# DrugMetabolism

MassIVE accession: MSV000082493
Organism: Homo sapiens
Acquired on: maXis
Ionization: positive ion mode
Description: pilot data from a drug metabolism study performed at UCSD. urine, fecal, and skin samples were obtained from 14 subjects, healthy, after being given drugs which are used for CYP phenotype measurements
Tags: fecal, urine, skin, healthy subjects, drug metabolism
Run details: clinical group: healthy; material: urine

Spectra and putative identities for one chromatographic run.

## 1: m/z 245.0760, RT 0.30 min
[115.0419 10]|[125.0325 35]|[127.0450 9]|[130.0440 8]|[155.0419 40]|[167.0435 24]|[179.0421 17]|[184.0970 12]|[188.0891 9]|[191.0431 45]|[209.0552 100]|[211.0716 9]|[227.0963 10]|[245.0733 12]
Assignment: C9H12N2O6, [M+H]+: Pseudouridine or an isomer (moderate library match). OCC1OC(c2cnc(O)nc2O)C(O)C1O.
Peak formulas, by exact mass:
125.0325 C5H5N2O2+ (loss of C4H8O4)
167.0435 C7H7N2O3+ (loss of C2H6O3)
191.0431 C9H7N2O3+ (loss of 3 H2O)
209.0552 C9H9N2O4+ (loss of 2 H2O)
245.0733 C9H13N2O6+ (precursor)

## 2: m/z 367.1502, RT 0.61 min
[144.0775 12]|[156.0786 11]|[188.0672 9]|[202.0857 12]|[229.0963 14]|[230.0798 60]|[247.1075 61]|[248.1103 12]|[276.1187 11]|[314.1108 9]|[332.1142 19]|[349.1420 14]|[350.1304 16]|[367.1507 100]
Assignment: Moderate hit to Tryptophan 2-C-mannoside, c12ccccc1c(CC(N)C(=O)O)c(C1OC(CO)C(O)C(O)C1O)[nH]2; C17H22N2O7 as [M+H]+. The formula is firmer than the structure.
Peak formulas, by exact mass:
229.0963 C13H13N2O2+ (loss of C4H10O5)
230.0798 C13H12NO3+ (loss of C4H11NO4)
247.1075 C13H15N2O3+ (loss of C4H8O4)
332.1142 C17H18NO6+ (loss of H2O + NH3)
367.1507 C17H23N2O7+ (precursor)

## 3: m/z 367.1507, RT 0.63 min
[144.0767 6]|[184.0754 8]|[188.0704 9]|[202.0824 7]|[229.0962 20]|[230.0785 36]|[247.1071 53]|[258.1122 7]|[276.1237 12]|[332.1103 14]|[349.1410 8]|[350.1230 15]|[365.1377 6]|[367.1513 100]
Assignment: Level 3: C17H22N2O7 | [M+H]+ | Tryptophan 2-C-mannoside or isomer | O=C(O)C(N)Cc1c(C2OC(CO)C(O)C(O)C2O)[nH]c2ccccc12.
Peak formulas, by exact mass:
229.0962 C13H13N2O2+ (loss of C4H10O5)
230.0785 C13H12NO3+ (loss of C4H11NO4)
247.1071 C13H15N2O3+ (loss of C4H8O4)
332.1103 C17H18NO6+ (loss of H2O + NH3)
349.1410 C17H21N2O6+ (loss of H2O)
350.1230 C17H20NO7+ (loss of NH3)
367.1513 C17H23N2O7+ (precursor)

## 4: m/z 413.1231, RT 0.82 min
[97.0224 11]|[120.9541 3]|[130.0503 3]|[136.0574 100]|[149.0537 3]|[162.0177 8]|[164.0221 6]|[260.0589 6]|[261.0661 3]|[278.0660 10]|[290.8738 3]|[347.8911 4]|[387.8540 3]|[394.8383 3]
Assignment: Likely formula C15H20N6O6S ([M+H]+, ion C15H21N6O6S+). Class: 5'-deoxyribonucleosides.
Possible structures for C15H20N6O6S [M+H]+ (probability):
CC(=O)NC(CSCC1OC(n2cnc3c(N)ncnc32)C(O)C1O)C(=O)O (in silico) (21%)
not listed (79%)

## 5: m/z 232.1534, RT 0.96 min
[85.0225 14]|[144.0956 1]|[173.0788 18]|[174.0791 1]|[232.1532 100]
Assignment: The ion is C11H22NO4+. Class: Fatty Acyls.
Peak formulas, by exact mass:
173.0788 C8H13O4+ (loss of C3H9N)
232.1532 C11H22NO4+ (precursor)

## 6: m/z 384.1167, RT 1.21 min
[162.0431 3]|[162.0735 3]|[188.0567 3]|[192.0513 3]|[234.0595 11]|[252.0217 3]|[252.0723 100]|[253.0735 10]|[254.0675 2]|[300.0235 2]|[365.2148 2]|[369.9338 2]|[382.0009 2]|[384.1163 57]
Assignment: [M+H]+ of C14H17N5O8. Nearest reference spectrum S-N6-succinyladenosine, O=C(O)CC(Nc1ncnc2c1ncn2C1OC(CO)C(O)C1O)C(=O)O; the fit is partial, so an isomer is as likely.
Peak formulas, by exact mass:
188.0567 C8H6N5O+ (loss of C6H12O7)
252.0723 C9H10N5O4+ (loss of C5H8O4)
384.1163 C14H18N5O8+ (precursor)

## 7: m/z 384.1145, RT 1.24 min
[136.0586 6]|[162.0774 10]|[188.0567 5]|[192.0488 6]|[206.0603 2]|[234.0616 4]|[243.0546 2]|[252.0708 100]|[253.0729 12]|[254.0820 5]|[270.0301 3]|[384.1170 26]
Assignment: [M+H]+ of S-N6-succinyladenosine (C14H17N5O8); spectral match. O=C(O)CC(Nc1ncnc2c1ncn2C1OC(CO)C(O)C1O)C(=O)O.
Peak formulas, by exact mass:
162.0774 C7H8N5+
188.0567 C8H6N5O+ (loss of C6H12O7)
384.1170 C14H18N5O8+ (precursor)

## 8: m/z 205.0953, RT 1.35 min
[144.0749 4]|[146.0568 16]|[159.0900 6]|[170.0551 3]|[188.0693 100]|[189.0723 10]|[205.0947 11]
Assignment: Putatively Tryptophan (C11H12N2O2, [M+H]+): NC(Cc1c[nH]c2ccccc12)C(=O)O.
Peak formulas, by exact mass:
159.0900 C10H11N2+ tryptophan immonium
188.0693 C11H10NO2+ (loss of NH3)
205.0947 C11H13N2O2+ (precursor)

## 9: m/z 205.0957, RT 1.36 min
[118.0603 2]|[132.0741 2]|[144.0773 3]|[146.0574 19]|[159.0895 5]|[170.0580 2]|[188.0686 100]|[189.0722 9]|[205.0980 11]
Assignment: Tryptophan, C11H12N2O2, [M+H]+, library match (level 2). SMILES NC(Cc1c[nH]c2ccccc12)C(=O)O The isomer O=C(O)CNCc1c[nH]c2ccccc12 fits about as well.
Peak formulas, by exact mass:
159.0895 C10H11N2+ (loss of CH2O2)
170.0580 C11H8NO+ (loss of H2O + NH3)
188.0686 C11H10NO2+ (loss of NH3)
205.0980 C11H13N2O2+ (precursor)

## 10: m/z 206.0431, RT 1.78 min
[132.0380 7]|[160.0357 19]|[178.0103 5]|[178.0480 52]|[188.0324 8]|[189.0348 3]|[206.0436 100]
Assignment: The ion is C10H8NO4+.
Possible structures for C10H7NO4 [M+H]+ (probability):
xanthurenic acid, O=C(O)c1cc(O)c2cccc(O)c2n1 (15%)
6-hydroxykynurenic acid, O=C(O)c1cc(=O)c2cc(O)ccc2[nH]1 (4%)
8-hydroperoxyquinoline-2-carboxylic acid, O=C(O)c1ccc2cccc(OO)c2n1 (4%)
not listed (77%)
Peak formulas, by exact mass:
178.0480 C9H8NO3+ (loss of CO)
188.0324 C10H6NO3+ (loss of H2O)
206.0436 C10H8NO4+ (precursor)

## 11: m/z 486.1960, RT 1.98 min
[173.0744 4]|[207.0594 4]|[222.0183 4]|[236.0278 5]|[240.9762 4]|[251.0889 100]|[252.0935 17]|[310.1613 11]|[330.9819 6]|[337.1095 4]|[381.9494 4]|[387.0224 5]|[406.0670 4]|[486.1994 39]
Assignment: The ion is C22H32NO11+.
Peak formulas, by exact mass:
251.0889 C13H15O5+
337.1095 C13H21O10+ (loss of C9H11NO)
486.1994 C22H32NO11+ (precursor)

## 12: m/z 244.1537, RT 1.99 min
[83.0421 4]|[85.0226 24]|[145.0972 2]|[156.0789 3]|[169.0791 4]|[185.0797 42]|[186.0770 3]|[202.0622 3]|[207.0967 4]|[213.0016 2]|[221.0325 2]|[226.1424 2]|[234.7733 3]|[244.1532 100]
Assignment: The ion is C12H22NO4+.
Peak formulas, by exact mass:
156.0789 C11H10N+ (loss of CH12O4)
185.0797 C9H13O4+ (loss of C3H9N)
186.0770 C8H12NO4+ (loss of C4H10)
226.1424 C12H20NO3+ (loss of H2O)
244.1532 C12H22NO4+ (precursor)

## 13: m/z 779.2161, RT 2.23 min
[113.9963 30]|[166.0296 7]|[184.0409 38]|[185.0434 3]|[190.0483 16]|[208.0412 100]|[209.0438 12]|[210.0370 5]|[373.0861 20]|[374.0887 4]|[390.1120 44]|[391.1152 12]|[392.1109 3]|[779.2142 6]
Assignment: The ion is C36H39N6O10S2+.
Possible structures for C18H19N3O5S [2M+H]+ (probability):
cefprozil, CC=CC1=C(C(=O)O)N2C(=O)C(NC(=O)C(N)c3ccc(O)cc3)C2SC1 (30%)
CCC1OC(=O)C2=C1CSC1C(NC(=O)C(N)c3ccc(O)cc3)C(=O)N21 (8%)
not listed (62%)
Peak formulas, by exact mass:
184.0409 C8H10NO2S+
190.0483 C10H8NO3+
208.0412 C10H10NO2S+
779.2142 C36H39N6O10S2+ (precursor)

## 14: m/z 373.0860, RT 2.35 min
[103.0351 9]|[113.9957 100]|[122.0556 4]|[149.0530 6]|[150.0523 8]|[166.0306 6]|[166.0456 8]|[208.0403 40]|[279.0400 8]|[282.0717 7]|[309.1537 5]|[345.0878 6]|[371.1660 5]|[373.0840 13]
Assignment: The ion is C18H17N2O5S+. Another ion of the same compound would help confirm this.
Peak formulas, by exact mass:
166.0306 C8H8NOS+
345.0878 C17H17N2O4S+ (loss of CO)
373.0840 C18H17N2O5S+ (precursor)

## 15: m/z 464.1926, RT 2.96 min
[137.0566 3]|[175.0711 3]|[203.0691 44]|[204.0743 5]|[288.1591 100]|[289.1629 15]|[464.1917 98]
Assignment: Likely formula C23H29NO9 ([M+H]+, ion C23H30NO9+).
Possible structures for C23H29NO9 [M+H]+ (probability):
COc1cc(C=CC=CC(=O)N2CCCCC2)ccc1OC1OC(C(=O)O)C(O)C(O)C1O (in silico) (21%)
COc1ccc(C=CC=CC(=O)N2CCCCC2)cc1OC1OC(C(=O)O)C(O)C(O)C1O (in silico) (3%)
not listed (76%)
Peak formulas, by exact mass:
203.0691 C12H11O3+
288.1591 C17H22NO3+ (loss of C6H8O6)
464.1917 C23H30NO9+ (precursor)

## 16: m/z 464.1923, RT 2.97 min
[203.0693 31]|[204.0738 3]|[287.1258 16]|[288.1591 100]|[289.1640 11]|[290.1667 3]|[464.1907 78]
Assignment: Likely formula C23H29NO9 ([M+H]+, ion C23H30NO9+).
Possible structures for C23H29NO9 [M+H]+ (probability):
COc1cc(C=CC=CC(=O)N2CCCCC2)ccc1OC1OC(C(=O)O)C(O)C(O)C1O (in silico) (20%)
not listed (80%)
Peak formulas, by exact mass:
203.0693 C12H11O3+
287.1258 C17H19O4+ (loss of C6H11NO5)
288.1591 C17H22NO3+ (loss of C6H8O6)
464.1907 C23H30NO9+ (precursor)

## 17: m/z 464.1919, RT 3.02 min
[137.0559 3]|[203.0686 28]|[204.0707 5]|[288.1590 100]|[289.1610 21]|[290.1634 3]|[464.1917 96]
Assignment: Likely formula C23H29NO9 ([M+H]+, ion C23H30NO9+).
Possible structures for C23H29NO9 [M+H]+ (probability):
COc1cc(C=CC=CC(=O)N2CCCCC2)ccc1OC1OC(C(=O)O)C(O)C(O)C1O (in silico) (20%)
not listed (80%)
Peak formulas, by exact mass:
203.0686 C12H11O3+
288.1590 C17H22NO3+ (loss of C6H8O6)
464.1917 C23H30NO9+ (precursor)

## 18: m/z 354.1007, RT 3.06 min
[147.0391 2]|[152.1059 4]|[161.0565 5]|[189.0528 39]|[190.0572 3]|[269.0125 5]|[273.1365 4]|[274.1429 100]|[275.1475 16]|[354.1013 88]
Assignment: Likely formula C16H19NO6S ([M+H]+, ion C16H20NO6S+).
Possible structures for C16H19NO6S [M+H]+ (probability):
O=C(C=CC=Cc1ccc(OS(=O)(=O)O)c(O)c1)N1CCCCC1 (in silico) (8%)
O=C(C=CC=Cc1ccc(O)c(OS(=O)(=O)O)c1)N1CCCCC1 (in silico) (7%)
not listed (85%)
Peak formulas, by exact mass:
189.0528 C11H9O3+ (loss of C5H11NO3S)
274.1429 C16H20NO3+ (loss of SO3)
354.1013 C16H20NO6S+ (precursor)

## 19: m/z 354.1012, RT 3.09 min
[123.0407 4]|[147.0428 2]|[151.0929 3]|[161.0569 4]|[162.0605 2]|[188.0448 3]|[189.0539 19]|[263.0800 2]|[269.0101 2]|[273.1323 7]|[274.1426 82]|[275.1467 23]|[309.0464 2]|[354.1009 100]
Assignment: Likely formula C16H19NO6S ([M+H]+, ion C16H20NO6S+).
Possible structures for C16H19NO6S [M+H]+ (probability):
O=C(C=CC=Cc1ccc(OS(=O)(=O)O)c(O)c1)N1CCCCC1 (in silico) (8%)
O=C(C=CC=Cc1ccc(O)c(OS(=O)(=O)O)c1)N1CCCCC1 (in silico) (7%)
not listed (85%)
Peak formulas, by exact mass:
189.0539 C11H9O3+ (loss of C5H11NO3S)
274.1426 C16H20NO3+ (loss of SO3)
354.1009 C16H20NO6S+ (precursor)

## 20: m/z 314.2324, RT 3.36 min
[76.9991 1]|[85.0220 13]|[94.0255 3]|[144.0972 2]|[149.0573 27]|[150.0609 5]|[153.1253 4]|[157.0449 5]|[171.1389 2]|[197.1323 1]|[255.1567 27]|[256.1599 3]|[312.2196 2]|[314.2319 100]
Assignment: The ion is C17H32NO4+.
Peak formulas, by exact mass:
149.0573 C9H9O2+ (loss of C8H23NO2)
153.1253 C10H17O+ (loss of C7H15NO3)
171.1389 C10H19O2+ (loss of C7H13NO2)
197.1323 C15H17+ (loss of C2H15NO4)
255.1567 C14H23O4+ (loss of C3H9N)
314.2319 C17H32NO4+ (precursor)

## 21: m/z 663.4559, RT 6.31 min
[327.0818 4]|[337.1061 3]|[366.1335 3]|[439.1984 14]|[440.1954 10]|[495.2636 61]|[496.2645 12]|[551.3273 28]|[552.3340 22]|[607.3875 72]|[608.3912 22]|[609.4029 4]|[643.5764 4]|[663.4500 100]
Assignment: Level 3: C42H63O4P | [M+H]+ | Tris(2,4-di-tert-butylphenyl)phosphate or isomer | CC(C)(C)c1ccc(OP(=O)(Oc2ccc(C(C)(C)C)cc2C(C)(C)C)Oc2ccc(C(C)(C)C)cc2C(C)(C)C)c(C(C)(C)C)c1.
Peak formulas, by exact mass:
495.2636 C30H40O4P+ (loss of C12H24)
551.3273 C34H48O4P+ (loss of C8H16)
607.3875 C38H56O4P+ (loss of C4H8)
609.4029 C38H58O4P+ (loss of C4H6)
663.4500 C42H64O4P+ (precursor)

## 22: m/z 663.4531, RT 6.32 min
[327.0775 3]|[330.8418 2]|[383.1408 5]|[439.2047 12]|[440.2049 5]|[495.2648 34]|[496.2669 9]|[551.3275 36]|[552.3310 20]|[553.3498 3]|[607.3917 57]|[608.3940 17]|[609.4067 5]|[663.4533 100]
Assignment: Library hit: Tris(2,4-di-tert-butylphenyl)phosphate; C42H63O4P; [M+H]+; CC(C)(C)c1ccc(OP(=O)(Oc2ccc(C(C)(C)C)cc2C(C)(C)C)Oc2ccc(C(C)(C)C)cc2C(C)(C)C)c(C(C)(C)C)c1. Stereochemistry is not determined.
Peak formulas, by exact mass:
383.1408 C22H24O4P+
439.2047 C26H32O4P+
495.2648 C30H40O4P+ (loss of C12H24)
551.3275 C34H48O4P+ (loss of C8H16)
607.3917 C38H56O4P+ (loss of C4H8)
663.4533 C42H64O4P+ (precursor)
